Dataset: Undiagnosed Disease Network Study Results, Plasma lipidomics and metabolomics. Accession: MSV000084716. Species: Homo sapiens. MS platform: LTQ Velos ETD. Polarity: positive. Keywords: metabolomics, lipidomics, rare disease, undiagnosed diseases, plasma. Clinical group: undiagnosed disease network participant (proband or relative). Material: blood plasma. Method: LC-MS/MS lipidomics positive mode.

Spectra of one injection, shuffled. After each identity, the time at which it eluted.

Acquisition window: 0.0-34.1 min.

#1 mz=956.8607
* 659.596 1000 [C43H79O4+]
* 599.502 722 [C39H67O4+]
* 657.581 351 [C43H77O4+]
* 661.612 265 [C43H81O4+]
* 95.085 256 [C7H11+]
* 109.101 186 [C8H13+]
* 263.237 148 [C18H31O+]
* 121.101 136 [C9H13+]
* 123.117 136 [C9H15+]
* 135.117 130 [C10H15+]
* 601.519 103 [C39H69O4+]
* 97.101 92 [C7H13+]
* 261.221 90 [C18H29O+]
* 149.132 82 [C11H17+]
Annotation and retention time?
Level 3: TG 58:4 | C61H110O6 | [M+NH4]+. Elutes at 28.8 min.

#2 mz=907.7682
* 907.770 1000 [precursor]
* 625.516 143
* 603.534 117
* 623.501 85 [C39H68NaO4+]
* 601.519 70 [C39H69O4+]
* 605.550 57 [C39H73O4+]
* 627.532 55
* 265.252 16 [C18H33O+]
* 651.532 15 [C41H72NaO4+]
* 629.550 13 [C41H73O4+]
* 95.085 13 [C7H11+]
* 109.101 9 [C8H13+]
* 135.117 8 [C10H15+]
* 97.101 7 [C7H13+]
Identity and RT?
Likely formula C57H104O6 ([M+Na]+, ion C57H104NaO6+). Class: Glycerolipids. Elutes at 28.3 min.

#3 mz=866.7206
* 571.472 1000 [C37H63O4+]
* 573.487 805 [C37H65O4+]
* 569.456 725 [C37H61O4+]
* 595.472 597 [C39H63O4+]
* 121.101 567 [C9H13+]
* 95.085 540 [C7H11+]
* 135.117 459 [C10H15+]
* 93.069 380 [C7H9+]
* 161.132 356 [C12H17+]
* 133.101 339 [C10H13+]
* 109.101 337 [C8H13+]
* 107.085 305 [C8H11+]
* 119.085 299 [C9H11+]
* 337.273 295 [C21H37O3+]
Identity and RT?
[M+NH4]+ of TG 52:7, C55H92O6 (rule-based lipid annotation). Only the total of carbons and double bonds is known. Elutes at 25.9 min.

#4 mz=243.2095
* 243.210 1000 [precursor]
* 147.117 115 [C11H15+]
* 161.132 95 [C12H17+]
* 135.117 93 [C10H15+]
* 187.148 60 [C14H19+]
* 106.065 56
* 133.101 53 [C10H13+]
* 149.132 49 [C11H17+]
* 109.101 41 [C8H13+]
* 95.085 40 [C7H11+]
* 121.101 32 [C9H13+]
* 173.132 27 [C13H17+]
* 107.085 26 [C8H11+]
* 159.117 19 [C12H15+]
What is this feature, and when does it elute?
Composition C18H27+; not identified further. Elutes at 29.1 min.

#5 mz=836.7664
* 563.503 1000 [C36H67O4+]
* 537.487 817 [C34H65O4+]
* 577.518 646 [C37H69O4+]
* 95.085 161 [C7H11+]
* 551.503 157 [C35H67O4+]
* 109.101 124 [C8H13+]
* 549.487 115 [C35H65O4+]
* 239.237 112 [C16H31O+]
* 265.252 108 [C18H33O+]
* 123.117 81 [C9H15+]
* 591.533 75 [C38H71O4+]
* 225.221 70 [C15H29O+]
* 97.101 68 [C7H13+]
* 135.117 55 [C10H15+]
What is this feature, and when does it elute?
[M+NH4]+ of TG 49:1, C52H98O6 (rule-based lipid annotation). Elutes at 27.8 min.

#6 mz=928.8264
* 629.550 1000 [C41H73O4+]
* 631.565 648 [C41H75O4+]
* 601.519 621 [C39H69O4+]
* 603.534 322 [C39H71O4+]
* 95.085 297 [C7H11+]
* 265.252 214 [C18H33O+]
* 109.101 206 [C8H13+]
* 121.101 194 [C9H13+]
* 135.117 158 [C10H15+]
* 123.117 129 [C9H15+]
* 263.237 110 [C18H31O+]
* 293.284 100 [C20H37O+]
* 97.101 100 [C7H13+]
* 149.132 87 [C11H17+]
Which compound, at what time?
Lipid: TG 56:4 (C59H106O6, [M+NH4]+). Elutes at 28.1 min.

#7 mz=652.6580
* 634.648 1000 [C42H84NO2+]
* 284.294 414 [C18H38NO+]
* 266.284 218 [C18H36N+]
* 368.388 214 [C24H50NO+]
* 302.305 78 [C18H40NO2+]
* 616.639 73 [C42H82NO+]
* 95.085 26 [C7H11+]
* 109.101 20 [C8H13+]
Annotation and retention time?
Cer 42:0;O2, C42H85NO3, [M+H]+ (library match). Elutes at 25.6 min.

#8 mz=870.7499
* 573.486 1000 [C37H65O4+]
* 854.731 754 [C55H98O6+•]
* 600.505 607
* 599.503 586 [C39H67O4+]
* 574.490 475
* 95.085 343 [C7H11+]
* 121.101 274 [C9H13+]
* 135.116 252 [C10H15+]
* 263.235 208 [C18H31O+]
* 544.480 196
* 109.101 191 [C8H13+]
* 123.117 175 [C9H15+]
* 526.467 155
* 237.222 128
Annotation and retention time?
Level 3: TG 52:5 | C55H96O6 | [M+NH4]+. Elutes at 26.7 min.

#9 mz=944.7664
* 339.289 1000 [C21H39O3+]
* 623.503 772 [C41H67O4+]
* 91.054 770 [C7H7+]
* 119.085 644 [C9H11+]
* 131.085 622 [C10H11+]
* 133.101 601 [C10H13+]
* 203.179 597 [C15H23+]
* 95.085 586 [C7H11+]
* 105.070 541 [C8H9+]
* 121.101 530 [C9H13+]
* 337.273 499 [C21H37O3+]
* 93.069 482 [C7H9+]
* 625.518 482 [C41H69O4+]
* 117.070 445 [C9H9+]
What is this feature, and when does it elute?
[M+NH4]+ of TG 58:10, C61H98O6 (rule-based lipid annotation). Elutes at 26.5 min.

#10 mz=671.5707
* 671.573 1000 [precursor]
* 303.229 953 [C18H32NaO2+]
* 369.351 147 [C27H45+]
* 161.132 44 [C12H17+]
* 147.117 40
* 135.117 30
* 175.148 27
* 149.132 21
* 109.101 20
* 95.085 20
Which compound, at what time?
[M+Na]+ of C45H76O2. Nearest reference: CE 18:2; the fit is partial. Elutes at 28.5 min.

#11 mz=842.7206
* 547.471 1000 [C35H63O4+]
* 549.487 812 [C35H65O4+]
* 545.456 804 [C35H61O4+]
* 95.085 724 [C7H11+]
* 521.456 651 [C33H61O4+]
* 597.487 535 [C39H65O4+]
* 109.101 522 [C8H13+]
* 121.101 522 [C9H13+]
* 569.456 447 [C37H61O4+]
* 571.471 406 [C37H63O4+]
* 135.117 403 [C10H15+]
* 543.440 356 [C35H59O4+]
* 123.117 349 [C9H15+]
* 601.519 342 [C39H69O4+]
Identity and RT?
triacylglycerol; TG 50:5; C53H92O6; [M+NH4]+. Elutes at 26.4 min.

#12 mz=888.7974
* 589.519 1000 [C38H69O4+]
* 591.534 580 [C38H71O4+]
* 601.519 542 [C39H69O4+]
* 603.534 239 [C39H71O4+]
* 95.085 175 [C7H11+]
* 265.252 156 [C18H33O+]
* 109.101 136 [C8H13+]
* 135.117 99 [C10H15+]
* 121.101 94 [C9H13+]
* 97.101 81 [C7H13+]
* 123.117 78 [C9H15+]
* 263.237 75 [C18H31O+]
* 149.132 55 [C11H17+]
* 137.132 51 [C10H17+]
Annotation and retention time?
Level 3: TG 53:3 | C56H102O6 | [M+NH4]+. Elutes at 27.8 min.

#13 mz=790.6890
* 495.440 1000 [C31H59O4+]
* 517.424 887 [C33H57O4+]
* 573.487 800 [C37H65O4+]
* 493.424 650 [C31H57O4+]
* 95.085 421 [C7H11+]
* 491.409 381 [C31H55O4+]
* 109.101 332 [C8H13+]
* 545.456 326 [C35H61O4+]
* 575.503 318 [C37H67O4+]
* 601.518 254 [C39H69O4+]
* 261.221 223 [C18H29O+]
* 121.101 222 [C9H13+]
* 519.440 214 [C33H59O4+]
* 135.117 198 [C10H15+]
Identity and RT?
Lipid: TG 46:3 (C49H88O6, [M+NH4]+). Elutes at 26.2 min.

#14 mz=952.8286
* 653.550 1000 [C43H73O4+]
* 603.534 893 [C39H71O4+]
* 95.085 407 [C7H11+]
* 121.101 276 [C9H13+]
* 265.252 274 [C18H33O+]
* 109.101 262 [C8H13+]
* 135.117 252 [C10H15+]
* 655.566 236 [C43H75O4+]
* 651.534 216 [C43H71O4+]
* 679.566 193 [C45H75O4+]
* 315.268 191 [C22H35O+]
* 577.518 190 [C37H69O4+]
* 119.085 176 [C9H11+]
* 93.070 166 [C7H9+]
Identity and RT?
[M+NH4]+ of TG 58:6, C61H106O6 (rule-based lipid annotation). Elutes at 27.9 min.

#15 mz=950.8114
* 651.534 1000 [C43H71O4+]
* 601.519 527 [C39H69O4+]
* 603.534 489 [C39H71O4+]
* 653.550 470 [C43H73O4+]
* 95.085 412 [C7H11+]
* 121.101 346 [C9H13+]
* 265.252 307 [C18H33O+]
* 135.117 301 [C10H15+]
* 109.101 270 [C8H13+]
* 91.054 215 [C7H7+]
* 119.085 215 [C9H11+]
* 93.069 211 [C7H9+]
* 131.085 208 [C10H11+]
* 133.101 205 [C10H13+]
Which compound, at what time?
[M+NH4]+ of TG 58:7, C61H104O6 (rule-based lipid annotation). Elutes at 27.5 min.

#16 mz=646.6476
* 264.268 1000 [C18H34N+]
* 278.284 211 [C19H36N+]
* 282.279 206 [C18H36NO+]
* 252.268 127 [C17H34N+]
* 292.300 71 [C20H38N+]
* 296.294 38
* 266.284 25
* 382.405 23
Which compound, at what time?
ceramide; Cer 18:1;O2/25:0; C43H85NO3; [M+H-H2O]+. Elutes at 25.6 min.

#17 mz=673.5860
* 305.244 1000 [C18H34NaO2+]
* 673.588 868 [precursor]
* 369.351 299 [C27H45+]
* 147.117 91 [C11H15+]
* 161.132 90 [C12H17+]
* 149.132 55 [C11H17+]
* 175.148 54 [C13H19+]
* 135.116 49 [C10H15+]
* 109.101 40
* 95.085 30
* 243.210 30
* 215.178 23
* 123.116 23
* 259.242 22
Identity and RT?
Likely formula C45H78O2 ([M+Na]+, ion C45H78NaO2+). Class: Steroids and steroid derivatives. Elutes at 29.0 min.

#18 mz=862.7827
* 563.503 1000 [C36H67O4+]
* 589.518 720 [C38H69O4+]
* 565.518 413 [C36H69O4+]
* 577.518 408 [C37H69O4+]
* 575.503 368 [C37H67O4+]
* 603.534 334 [C39H71O4+]
* 95.085 232 [C7H11+]
* 109.101 163 [C8H13+]
* 265.252 156 [C18H33O+]
* 121.101 107 [C9H13+]
* 97.101 101 [C7H13+]
* 135.117 99 [C10H15+]
* 123.117 90 [C9H15+]
* 591.535 80 [C38H71O4+]
Identity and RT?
Level 3: TG 51:2 | C54H100O6 | [M+NH4]+. Elutes at 27.9 min.

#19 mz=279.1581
* 149.023 1000 [C8H5O3+]
What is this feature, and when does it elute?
Likely formula C16H22O4 ([M+H]+, ion C16H23O4+). Elutes at 25.5 min.
Structure candidates for C16H22O4 [M+H]+, most likely first: Dibutyl phthalate, CCCCOC(=O)c1ccccc1C(=O)OCCCC 0.29; Diisobutyl phthalate, CC(C)COC(=O)c1ccccc1C(=O)OCC(C)C 0.08; Octyl hydrogen phthalate, CCCCCCCCOC(=O)c1ccccc1C(=O)O 0.07; other 0.56

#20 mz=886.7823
* 589.518 1000 [C38H69O4+]
* 599.502 527 [C39H67O4+]
* 587.503 469 [C38H67O4+]
* 95.085 282 [C7H11+]
* 601.518 254 [C39H69O4+]
* 591.535 230 [C38H71O4+]
* 109.101 187 [C8H13+]
* 603.534 172 [C39H71O4+]
* 123.117 148 [C9H15+]
* 263.236 147 [C18H31O+]
* 121.101 146 [C9H13+]
* 135.116 135 [C10H15+]
* 339.289 114 [C21H39O3+]
* 265.252 112 [C18H33O+]
Which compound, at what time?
triacylglycerol; TG 53:4; C56H100O6; [M+NH4]+. Only the total of carbons and double bonds is known. Elutes at 27.6 min.

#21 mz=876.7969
* 577.518 1000 [C37H69O4+]
* 603.534 576 [C39H71O4+]
* 265.252 142 [C18H33O+]
* 95.085 109 [C7H11+]
* 109.101 85 [C8H13+]
* 575.503 84 [C37H67O4+]
* 579.533 72 [C37H71O4+]
* 239.236 60 [C16H31O+]
* 135.117 56 [C10H15+]
* 247.241 55 [C18H31+]
* 97.101 55 [C7H13+]
* 121.101 51 [C9H13+]
* 123.117 45 [C9H15+]
* 339.288 30
What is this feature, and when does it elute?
Lipid: TG 52:2 (C55H102O6, [M+NH4]+). Only the total of carbons and double bonds is known. Elutes at 28.1 min.

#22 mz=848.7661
* 575.503 1000 [C37H67O4+]
* 551.502 511 [C35H67O4+]
* 549.487 283 [C35H65O4+]
* 577.518 153 [C37H69O4+]
* 95.085 140 [C7H11+]
* 239.237 107 [C16H31O+]
* 109.101 102 [C8H13+]
* 603.534 70 [C39H71O4+]
* 123.117 70 [C9H15+]
* 263.237 60 [C18H31O+]
* 121.101 45 [C9H13+]
* 97.101 43 [C7H13+]
* 265.252 42 [C18H33O+]
* 313.273 40
What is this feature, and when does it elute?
Level 3: TG 50:2 | C53H98O6 | [M+NH4]+. Only the total of carbons and double bonds is known. Elutes at 27.7 min.

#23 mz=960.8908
* 661.612 1000 [C43H81O4+]
* 603.534 720 [C39H71O4+]
* 663.628 466 [C43H83O4+]
* 575.503 250 [C37H67O4+]
* 687.627 249 [C45H83O4+]
* 659.596 222 [C43H79O4+]
* 95.085 221 [C7H11+]
* 109.101 175 [C8H13+]
* 265.252 167 [C18H33O+]
* 97.101 112 [C7H13+]
* 123.117 110 [C9H15+]
* 135.117 96 [C10H15+]
* 121.101 87 [C9H13+]
* 111.117 75 [C8H15+]
Identity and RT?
Lipid: TG 58:2 (C61H114O6, [M+NH4]+). Only the total of carbons and double bonds is known. Elutes at 29.9 min.

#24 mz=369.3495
* 369.351 1000 [precursor]
* 147.117 201 [C11H15+]
* 161.132 194 [C12H17+]
* 135.117 147 [C10H15+]
* 109.101 99 [C8H13+]
* 175.148 86 [C13H19+]
* 243.210 80 [C18H27+]
* 149.132 79 [C11H17+]
* 259.242 78 [C19H31+]
* 95.085 77 [C7H11+]
* 215.179 68 [C16H23+]
* 189.164 63 [C14H21+]
* 203.179 58 [C15H23+]
* 123.117 57 [C9H15+]
Identity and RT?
Composition C27H45+; not identified further. Elutes at 27.7 min.

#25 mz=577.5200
* 577.518 1000 [precursor]
* 95.085 359 [C7H11+]
* 109.101 254 [C8H13+]
* 265.253 166 [C18H33O+]
* 97.101 147 [C7H13+]
* 135.117 141 [C10H15+]
* 121.101 140 [C9H13+]
* 123.117 132 [C9H15+]
* 239.237 116 [C16H31O+]
* 149.132 75 [C11H17+]
* 247.242 74 [C18H31+]
* 111.117 72 [C8H15+]
* 137.132 65 [C10H17+]
* 151.148 46 [C11H19+]
Which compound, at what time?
Composition C37H69O4+; not identified further. Elutes at 27.7 min.

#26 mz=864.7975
* 565.519 1000 [C36H69O4+]
* 591.534 989 [C38H71O4+]
* 577.518 844 [C37H69O4+]
* 95.085 200 [C7H11+]
* 109.101 148 [C8H13+]
* 265.253 134 [C18H33O+]
* 563.504 121 [C36H67O4+]
* 239.237 96 [C16H31O+]
* 97.101 92 [C7H13+]
* 123.117 89 [C9H15+]
* 605.551 83 [C39H73O4+]
* 135.117 52 [C10H15+]
* 247.242 50 [C18H31+]
* 121.101 48 [C9H13+]
Which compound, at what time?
Level 3: TG 51:1 | C54H102O6 | [M+NH4]+. Elutes at 28.3 min.

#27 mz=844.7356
* 827.704 1000
* 547.471 765 [C35H63O4+]
* 599.518 534
* 573.489 291 [C37H65O4+]
* 545.480 104 [C35H63NO3+•]
* 809.724 78
* 549.461 56
* 601.530 53
What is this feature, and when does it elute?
Level 3: TG 50:4 | C53H94O6 | [M+NH4]+. Elutes at 26.7 min.

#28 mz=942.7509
* 91.054 1000 [C7H7+]
* 337.274 990 [C21H37O3+]
* 119.086 828 [C9H11+]
* 95.085 784 [C7H11+]
* 131.086 764 [C10H11+]
* 133.101 743 [C10H13+]
* 105.070 711 [C8H9+]
* 93.070 607 [C7H9+]
* 121.101 603 [C9H13+]
* 117.070 564 [C9H9+]
* 203.180 532 [C15H23+]
* 145.101 509 [C11H13+]
* 107.085 486 [C8H11+]
* 147.117 471 [C11H15+]
Annotation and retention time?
Lipid: TG 58:11 (C61H96O6, [M+NH4]+). Sum composition; the individual chains are not resolved. Elutes at 26.0 min.
